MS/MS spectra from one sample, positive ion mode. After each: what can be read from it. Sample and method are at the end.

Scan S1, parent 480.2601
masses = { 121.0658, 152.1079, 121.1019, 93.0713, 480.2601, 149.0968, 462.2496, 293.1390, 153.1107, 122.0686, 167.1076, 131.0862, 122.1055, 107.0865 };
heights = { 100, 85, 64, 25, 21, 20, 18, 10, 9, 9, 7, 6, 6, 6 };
ion = ["C8H9O+", "C9H14NO+", "C9H13+", "", "C25H38NO8+ precursor", "C10H13O+", "C25H36NO7+ loss of H2O", "C16H21O5+", "", "", "C10H15O2+", "C10H11+", "", "C8H11+"]
Annotation?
C25H38NO8+; most likely C25H37NO8 as [M+H]+. No structure assigned. Confidence 0.91. tR 3.8 min.

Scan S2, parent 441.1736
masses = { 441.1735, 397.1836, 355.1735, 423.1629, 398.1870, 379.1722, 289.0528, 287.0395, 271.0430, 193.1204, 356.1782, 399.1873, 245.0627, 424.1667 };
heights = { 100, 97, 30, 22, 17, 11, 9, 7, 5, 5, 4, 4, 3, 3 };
ion = ["C19H30NaO10+ precursor", "C18H30NaO8+ loss of CO2", "C16H28NaO7+ loss of C3H2O3", "C19H28NaO9+ loss of H2O", "", "", "C9H14NaO9+", "", "C9H12NaO8+", "C10H18NaO2+", "", "", "", ""]
Which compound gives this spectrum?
C19H30NaO10+; most likely C19H30O10 as [M+Na]+. No structure assigned. Confidence 0.90. tR 3.9 min.

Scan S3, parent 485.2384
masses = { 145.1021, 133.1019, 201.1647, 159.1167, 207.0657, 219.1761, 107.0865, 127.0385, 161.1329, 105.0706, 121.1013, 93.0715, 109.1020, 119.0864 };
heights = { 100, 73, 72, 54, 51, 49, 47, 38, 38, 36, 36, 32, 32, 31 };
ion = ["C11H13+", "C10H13+", "C15H21+", "C12H15+", "C11H11O4+", "C15H23O+", "C8H11+", "C6H7O3+", "C12H17+", "C8H9+", "C9H13+", "", "C8H13+", "C9H11+"]
Annotation?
The ion is C24H37O10+. Confidence 0.91. tR 4.3 min.

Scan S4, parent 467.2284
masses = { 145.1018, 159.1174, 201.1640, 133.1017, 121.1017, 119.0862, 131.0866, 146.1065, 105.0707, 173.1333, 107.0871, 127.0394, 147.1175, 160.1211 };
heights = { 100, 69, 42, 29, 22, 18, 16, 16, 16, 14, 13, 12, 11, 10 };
ion = ["C11H13+", "C12H15+", "C15H21+", "C10H13+", "C9H13+", "C9H11+", "C10H11+", "", "C8H9+", "C13H17+", "", "C6H7O3+", "C11H15+", ""]
Which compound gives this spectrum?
The ion is C24H35O9+. Class: Prenol lipids. Confidence 0.99. tR 4.4 min.

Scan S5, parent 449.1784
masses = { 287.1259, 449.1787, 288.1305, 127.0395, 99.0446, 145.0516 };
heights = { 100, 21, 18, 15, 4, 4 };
ion = ["C15H20NaO4+", "C21H30NaO9+ precursor", "", "C6H7O3+", "", ""]
Annotation?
C21H30NaO9+; most likely C21H30O9 as [M+Na]+. No structure assigned. Confidence 0.90. tR 3.8 min.

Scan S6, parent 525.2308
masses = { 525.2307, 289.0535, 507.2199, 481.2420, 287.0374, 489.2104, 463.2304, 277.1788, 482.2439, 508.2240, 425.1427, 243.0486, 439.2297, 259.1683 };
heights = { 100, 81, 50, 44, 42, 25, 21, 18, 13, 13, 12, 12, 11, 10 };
ion = ["C24H38NaO11+ precursor", "C9H14NaO9+", "C24H36NaO10+ loss of H2O", "C23H38NaO9+ loss of CO2", "C9H12NaO9+", "", "C23H36NaO8+ loss of CH2O3", "C15H26NaO3+", "", "", "C18H26NaO10+", "C8H12NaO7+", "", "C15H24NaO2+"]
What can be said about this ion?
C24H38NaO11+; most likely C24H38O11 as [M+Na]+. No structure assigned. Confidence 0.94. tR 4.3 min.

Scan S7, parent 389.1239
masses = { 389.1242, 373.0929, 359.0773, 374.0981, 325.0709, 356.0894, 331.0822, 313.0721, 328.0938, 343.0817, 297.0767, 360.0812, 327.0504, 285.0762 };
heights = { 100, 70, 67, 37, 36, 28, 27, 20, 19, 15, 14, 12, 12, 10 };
ion = ["C20H21O8+ precursor", "C19H17O8+ loss of CH4", "C18H15O8+ loss of C2H6", "", "C18H13O6+ loss of C2H8O2", "C19H16O7+•", "C17H15O7+ loss of C3H6O", "C17H13O6+ loss of C3H8O2", "", "C18H15O7+ loss of C2H6O", "C17H13O5+ loss of C3H8O3", "", "C17H11O7+ loss of C3H10O", "C16H13O5+"]
Best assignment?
C20H20O8, seen as [M+H]+. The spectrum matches Artemetin, COc1ccc(-c2oc3cc(OC)c(OC)c(O)c3c(=O)c2OC)cc1OC (MSI level 2). tR 5.1 min.

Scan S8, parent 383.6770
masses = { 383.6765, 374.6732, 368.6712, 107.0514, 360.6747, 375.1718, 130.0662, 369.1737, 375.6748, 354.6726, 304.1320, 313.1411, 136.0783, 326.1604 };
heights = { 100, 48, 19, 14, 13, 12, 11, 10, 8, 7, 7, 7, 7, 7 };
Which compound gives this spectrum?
Unknown. tR 4.8 min.

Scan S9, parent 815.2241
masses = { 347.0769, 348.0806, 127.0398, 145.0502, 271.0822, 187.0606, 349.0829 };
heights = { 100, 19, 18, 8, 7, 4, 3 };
ion = ["C17H15O8+", "", "C6H7O3+", "C6H9O4+", "C12H15O7+", "", ""]
Identity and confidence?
The ion is C35H43O22+. Confidence 0.97. tR 4.0 min.

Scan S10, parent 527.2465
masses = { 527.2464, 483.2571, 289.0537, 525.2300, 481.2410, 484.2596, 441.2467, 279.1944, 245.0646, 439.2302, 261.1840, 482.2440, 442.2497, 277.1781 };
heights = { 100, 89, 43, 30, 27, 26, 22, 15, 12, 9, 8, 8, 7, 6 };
ion = ["C24H40NaO11+ precursor", "C23H40NaO9+ loss of CO2", "C9H14NaO9+", "", "C23H38NaO9+ loss of CH2O2", "", "C21H38NaO8+ loss of C3H2O3", "C15H28NaO3+", "C8H14NaO7+", "C21H36NaO8+ loss of C3H4O3", "C15H26NaO2+", "", "", "C15H26NaO3+"]
Best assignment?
C24H40NaO11+; most likely C24H40O11 as [M+Na]+. No structure assigned. Confidence 0.92. tR 4.6 min.

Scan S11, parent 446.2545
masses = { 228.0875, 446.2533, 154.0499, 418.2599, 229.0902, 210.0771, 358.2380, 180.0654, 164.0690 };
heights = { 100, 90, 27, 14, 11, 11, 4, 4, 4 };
ion = ["C10H14NO5+", "C25H36NO6+ precursor", "C7H8NO3+", "C24H36NO5+ loss of CO", "", "C10H12NO4+", "C22H32NO3+ loss of C3H4O3", "C9H10NO3+", ""]
Which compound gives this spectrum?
Level 4: C25H36NO6+. tR 5.1 min.

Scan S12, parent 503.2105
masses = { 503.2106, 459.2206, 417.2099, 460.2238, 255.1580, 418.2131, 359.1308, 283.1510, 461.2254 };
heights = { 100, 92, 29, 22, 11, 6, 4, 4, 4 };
ion = ["C21H36NaO12+ precursor", "C20H36NaO10+ loss of CO2", "C18H34NaO9+ loss of C3H2O3", "", "C12H24NaO4+", "", "", "", ""]
Which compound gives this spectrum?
C21H36NaO12+; most likely C21H36O12 as [M+Na]+. No structure assigned. Confidence 0.92. tR 4.2 min.

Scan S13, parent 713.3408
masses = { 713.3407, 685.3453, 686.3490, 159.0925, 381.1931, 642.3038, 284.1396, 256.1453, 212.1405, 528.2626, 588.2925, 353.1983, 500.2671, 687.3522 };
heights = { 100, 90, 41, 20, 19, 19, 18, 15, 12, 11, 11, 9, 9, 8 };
ion = ["C37H45N8O7+ precursor", "C36H45N8O6+ loss of CO", "", "C10H11N2+", "", "C34H40N7O6+ loss of C3H5NO", "C16H18N3O2+", "C15H18N3O+", "C10H18N3O2+", "C30H34N5O4+", "C31H38N7O5+", "", "", ""]
What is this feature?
C37H45N8O7+; most likely C37H44N8O7 as [M+H]+. No structure assigned. Confidence 0.99. tR 4.8 min.
Chance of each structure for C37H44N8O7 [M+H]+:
- CC1NC(=O)CNC(=O)CNC(=O)C(Cc2ccccc2)NC(=O)C(Cc2c[nH]c3ccccc23)NC(=O)C2CCCN2C(=O)C2CCCN2C1=O (in silico), p=0.21
- other, p=0.79

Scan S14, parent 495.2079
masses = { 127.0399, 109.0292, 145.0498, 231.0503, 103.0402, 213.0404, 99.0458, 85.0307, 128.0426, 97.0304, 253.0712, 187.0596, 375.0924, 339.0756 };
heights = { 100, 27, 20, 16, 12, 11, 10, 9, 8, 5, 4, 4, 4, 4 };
ion = ["C6H7O3+", "C6H5O2+", "C6H9O4+", "C9H11O7+", "C4H7O3+", "C9H9O6+", "", "", "", "", "C12H13O6+", "", "", ""]
Best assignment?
C21H35O13+; most likely C21H34O13 as [M+H]+. No structure assigned. Confidence 0.98. tR 4.6 min.

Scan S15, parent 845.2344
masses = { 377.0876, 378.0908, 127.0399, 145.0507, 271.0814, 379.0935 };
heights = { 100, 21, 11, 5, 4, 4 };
ion = ["C18H17O9+", "", "C6H7O3+", "C6H9O4+", "C12H15O7+", ""]
Which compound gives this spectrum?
The ion is C36H45O23+. Confidence 0.99. tR 4.0 min.

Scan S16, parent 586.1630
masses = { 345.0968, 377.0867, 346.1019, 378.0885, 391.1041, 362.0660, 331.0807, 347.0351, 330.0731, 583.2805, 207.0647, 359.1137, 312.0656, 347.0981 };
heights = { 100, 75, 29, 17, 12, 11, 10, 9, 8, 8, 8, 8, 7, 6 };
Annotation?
No annotation. tR 4.9 min.

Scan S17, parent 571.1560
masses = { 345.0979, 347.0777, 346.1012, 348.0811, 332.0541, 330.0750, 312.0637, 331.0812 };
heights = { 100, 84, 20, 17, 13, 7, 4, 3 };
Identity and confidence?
No confident match or formula. tR 4.8 min.

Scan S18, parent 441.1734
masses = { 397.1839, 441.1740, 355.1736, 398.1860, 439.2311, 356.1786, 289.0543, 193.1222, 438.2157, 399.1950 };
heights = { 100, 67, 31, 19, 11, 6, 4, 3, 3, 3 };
ion = ["C18H30NaO8+ loss of CO2", "C19H30NaO10+ precursor", "C16H28NaO7+ loss of C3H2O3", "", "", "", "C9H14NaO9+", "", "", ""]
Best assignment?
C19H30NaO10+; most likely C19H30O10 as [M+Na]+. No structure assigned. Confidence 0.92. tR 4.6 min.

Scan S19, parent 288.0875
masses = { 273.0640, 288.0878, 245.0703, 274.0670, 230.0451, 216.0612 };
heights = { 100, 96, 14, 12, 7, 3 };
ion = ["C14H11NO5+•", "C15H14NO5+ precursor", "", "", "C12H8NO4+ loss of C3H6O", ""]
Identity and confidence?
C15H14NO5+; most likely C15H13NO5 as [M+H]+. No structure assigned. Confidence 1.00. tR 5.2 min.

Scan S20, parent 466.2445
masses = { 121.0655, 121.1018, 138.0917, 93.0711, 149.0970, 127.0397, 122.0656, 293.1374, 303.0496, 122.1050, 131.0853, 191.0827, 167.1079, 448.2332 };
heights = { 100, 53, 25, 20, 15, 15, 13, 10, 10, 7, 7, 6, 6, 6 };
ion = ["C8H9O+", "C9H13+", "C8H12NO+", "C7H9+", "C10H13O+", "C6H7O3+", "", "", "", "", "C10H11+", "", "C10H15O2+", "C24H34NO7+ loss of H2O"]
Best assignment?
C24H36NO8+; most likely C24H35NO8 as [M+H]+. No structure assigned. Confidence 0.91. tR 3.8 min.

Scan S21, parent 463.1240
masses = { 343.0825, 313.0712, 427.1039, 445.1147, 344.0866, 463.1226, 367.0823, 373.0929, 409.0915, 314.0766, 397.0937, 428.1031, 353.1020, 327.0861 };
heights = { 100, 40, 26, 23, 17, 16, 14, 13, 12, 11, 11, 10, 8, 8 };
ion = ["C18H15O7+", "C17H13O6+", "C22H19O9+ loss of 2 H2O", "C22H21O10+ loss of H2O", "", "C22H23O11+ precursor", "C20H15O7+ loss of C2H8O4", "C19H17O8+ loss of C3H6O3", "C22H17O8+ loss of 3 H2O", "", "C21H17O8+ loss of CH6O3", "", "C20H17O6+", ""]
Which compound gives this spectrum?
Level 3: C22H22O11 | [M+H]+ | Scoparin or isomer | COc1cc(-c2cc(=O)c3c(O)cc(O)c(C4OC(CO)C(O)C(O)C4O)c3o2)ccc1O The isomer Isoscoparin (COc1cc(-c2cc(=O)c3c(O)c(C4OC(CO)C(O)C(O)C4O)c(O)cc3o2)ccc1O) fits about as well. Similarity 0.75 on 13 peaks. tR 3.9 min.

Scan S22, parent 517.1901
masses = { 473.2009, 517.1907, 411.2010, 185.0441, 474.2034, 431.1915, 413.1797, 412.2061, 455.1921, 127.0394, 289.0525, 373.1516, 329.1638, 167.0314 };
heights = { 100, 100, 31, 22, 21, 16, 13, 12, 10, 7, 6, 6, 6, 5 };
ion = ["C20H34NaO11+ loss of CO2", "C21H34NaO13+ precursor", "C19H32NaO8+", "C8H9O5+", "", "", "C18H30NaO9+", "", "C20H32NaO10+ loss of CH2O3", "C6H7O3+", "", "C17H25O9+", "", "C6H8NaO4+"]
Best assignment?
C21H34NaO13+; most likely C21H34O13 as [M+Na]+. No structure assigned. Confidence 0.95. tR 4.7 min.

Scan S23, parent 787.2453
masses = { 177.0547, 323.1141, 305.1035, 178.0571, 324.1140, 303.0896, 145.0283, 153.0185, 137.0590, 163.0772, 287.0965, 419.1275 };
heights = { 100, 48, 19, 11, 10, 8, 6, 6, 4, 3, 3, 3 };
ion = ["C10H9O3+", "C16H19O7+", "C16H17O6+", "", "", "", "C9H5O2+", "C7H5O4+", "", "", "", ""]
Which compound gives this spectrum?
C38H43O18+; most likely C38H42O18 as [M+H]+. No structure assigned. Class: Flavonoids. Confidence 0.98. tR 4.9 min.

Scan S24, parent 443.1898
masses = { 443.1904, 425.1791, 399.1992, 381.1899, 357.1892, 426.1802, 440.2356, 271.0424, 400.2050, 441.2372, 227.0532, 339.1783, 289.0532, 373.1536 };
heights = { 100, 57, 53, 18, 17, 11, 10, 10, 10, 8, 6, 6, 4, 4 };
ion = ["C19H32NaO10+ precursor", "C19H30NaO9+ loss of H2O", "C18H32NaO8+ loss of CO2", "C18H30NaO7+ loss of CH2O3", "C16H30NaO7+ loss of C3H2O3", "", "", "C9H12NaO8+", "", "", "C8H12NaO6+", "C16H28NaO6+", "C9H14NaO9+", ""]
Identity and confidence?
C19H32NaO10+; most likely C19H32O10 as [M+Na]+. No structure assigned. Confidence 0.98. tR 4.1 min.

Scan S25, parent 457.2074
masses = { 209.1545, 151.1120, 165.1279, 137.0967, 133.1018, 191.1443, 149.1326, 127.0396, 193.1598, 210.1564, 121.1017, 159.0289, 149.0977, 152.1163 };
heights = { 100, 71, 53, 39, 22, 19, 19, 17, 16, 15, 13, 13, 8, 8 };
ion = ["C13H21O2+", "C10H15O+", "C11H17O+", "C9H13O+", "C10H13+", "C13H19O+", "C11H17+", "C6H7O3+", "C13H21O+", "", "C9H13+", "C6H7O5+", "", ""]
Which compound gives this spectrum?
C22H33O10+; most likely C22H32O10 as [M+H]+. No structure assigned. Class: Fatty Acyls. Confidence 0.95. tR 4.2 min.
Chance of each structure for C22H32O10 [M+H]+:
- CC1=CC(=O)CC(C)(C)C1C=CC(C)OC1OC(COC(=O)CC(=O)O)C(O)C(O)C1O (in silico), p=0.15
- other, p=0.85

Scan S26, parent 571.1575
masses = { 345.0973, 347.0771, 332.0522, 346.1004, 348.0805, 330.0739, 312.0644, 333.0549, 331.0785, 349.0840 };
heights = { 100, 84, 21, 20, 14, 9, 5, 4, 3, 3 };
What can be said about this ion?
Unassigned. tR 4.9 min.

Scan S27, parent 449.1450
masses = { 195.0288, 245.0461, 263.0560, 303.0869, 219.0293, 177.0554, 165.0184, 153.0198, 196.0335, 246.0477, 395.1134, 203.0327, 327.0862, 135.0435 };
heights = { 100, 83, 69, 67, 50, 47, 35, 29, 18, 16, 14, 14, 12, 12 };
ion = ["C9H7O5+", "C13H9O5+", "C13H11O6+", "C16H15O6+", "C11H7O5+", "C10H9O3+", "C8H5O4+", "", "", "", "C22H19O7+ loss of 3 H2O", "", "C18H15O6+", ""]
What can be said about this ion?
C22H25O10+; most likely C22H24O10 as [M+H]+. No structure assigned. Class: Flavonoids. Confidence 0.99. tR 4.1 min.

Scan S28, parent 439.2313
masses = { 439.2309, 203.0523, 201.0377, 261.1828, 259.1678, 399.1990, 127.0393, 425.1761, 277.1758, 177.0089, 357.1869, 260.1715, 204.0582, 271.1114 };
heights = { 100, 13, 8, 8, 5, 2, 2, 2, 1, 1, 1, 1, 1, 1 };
ion = ["C21H36NaO8+ precursor", "C6H12NaO6+", "C6H10NaO6+", "C15H26NaO2+", "C15H24NaO2+", "C18H32NaO8+ loss of C3H4", "C6H7O3+", "", "", "", "", "", "", ""]
What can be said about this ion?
C21H36NaO8+; most likely C21H36O8 as [M+Na]+. No structure assigned. Confidence 0.91. tR 4.2 min.

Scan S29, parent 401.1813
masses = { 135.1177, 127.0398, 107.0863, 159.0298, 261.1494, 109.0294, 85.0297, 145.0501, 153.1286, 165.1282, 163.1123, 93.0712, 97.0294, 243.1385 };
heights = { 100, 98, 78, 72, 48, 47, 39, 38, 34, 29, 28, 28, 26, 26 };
ion = ["C10H15+", "C6H7O3+", "C8H11+", "C6H7O5+", "C16H21O3+", "C6H5O2+", "C4H5O2+", "C6H9O4+", "C10H17O+", "C11H17O+", "C11H15O+", "", "C5H5O2+", "C16H19O2+"]
Which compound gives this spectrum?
The ion is C19H29O9+. Confidence 0.98. tR 3.9 min.

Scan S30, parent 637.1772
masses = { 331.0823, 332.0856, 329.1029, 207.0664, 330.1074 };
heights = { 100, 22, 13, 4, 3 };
ion = ["C17H15O7+", "", "C18H17O6+", "", ""]
What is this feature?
The ion is C29H33O16+. Confidence 0.99. tR 4.5 min.

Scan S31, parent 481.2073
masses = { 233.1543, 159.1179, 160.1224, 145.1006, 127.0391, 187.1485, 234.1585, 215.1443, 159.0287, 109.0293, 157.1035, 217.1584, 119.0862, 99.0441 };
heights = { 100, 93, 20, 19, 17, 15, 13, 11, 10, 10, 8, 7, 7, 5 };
ion = ["C15H21O2+", "C12H15+", "", "", "C6H7O3+", "C14H19+", "", "C15H19O+", "C6H7O5+", "C6H5O2+", "", "", "C9H11+", "C5H7O2+"]
What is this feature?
The ion is C24H33O10+. Confidence 0.98. tR 5.0 min.

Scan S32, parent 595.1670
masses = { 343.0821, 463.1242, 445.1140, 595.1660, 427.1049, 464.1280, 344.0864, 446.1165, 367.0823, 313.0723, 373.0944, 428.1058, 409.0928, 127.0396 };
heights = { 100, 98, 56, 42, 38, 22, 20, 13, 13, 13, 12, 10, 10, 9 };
ion = ["C18H15O7+", "C22H23O11+", "C22H21O10+", "C27H31O15+ precursor", "C22H19O9+", "", "", "", "C20H15O7+", "C17H13O6+", "C19H17O8+", "", "", "C6H7O3+"]
Annotation?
The ion is C27H31O15+. Confidence 1.00. tR 3.8 min.

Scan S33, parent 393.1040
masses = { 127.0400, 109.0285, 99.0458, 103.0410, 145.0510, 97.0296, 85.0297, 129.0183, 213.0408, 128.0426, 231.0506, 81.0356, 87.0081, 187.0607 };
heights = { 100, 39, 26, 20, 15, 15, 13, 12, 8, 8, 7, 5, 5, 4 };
ion = ["C6H7O3+", "C6H5O2+", "", "", "C6H9O4+", "C5H5O2+", "", "C5H5O4+", "C9H9O6+", "", "C9H11O7+", "", "C3H3O3+", "C8H11O5+"]
Annotation?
The ion is C15H21O12+. Confidence 0.98. tR 4.6 min.

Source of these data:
Source given for the study: food metagenome
Acquired on: maXis
Study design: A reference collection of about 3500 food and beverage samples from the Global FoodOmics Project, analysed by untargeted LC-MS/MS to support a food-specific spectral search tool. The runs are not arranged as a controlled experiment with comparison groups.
Extract: ethanol
Material: food and beverage
Method: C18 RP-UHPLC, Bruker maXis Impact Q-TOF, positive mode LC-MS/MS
Data set: Global Foodomics dataset 3500
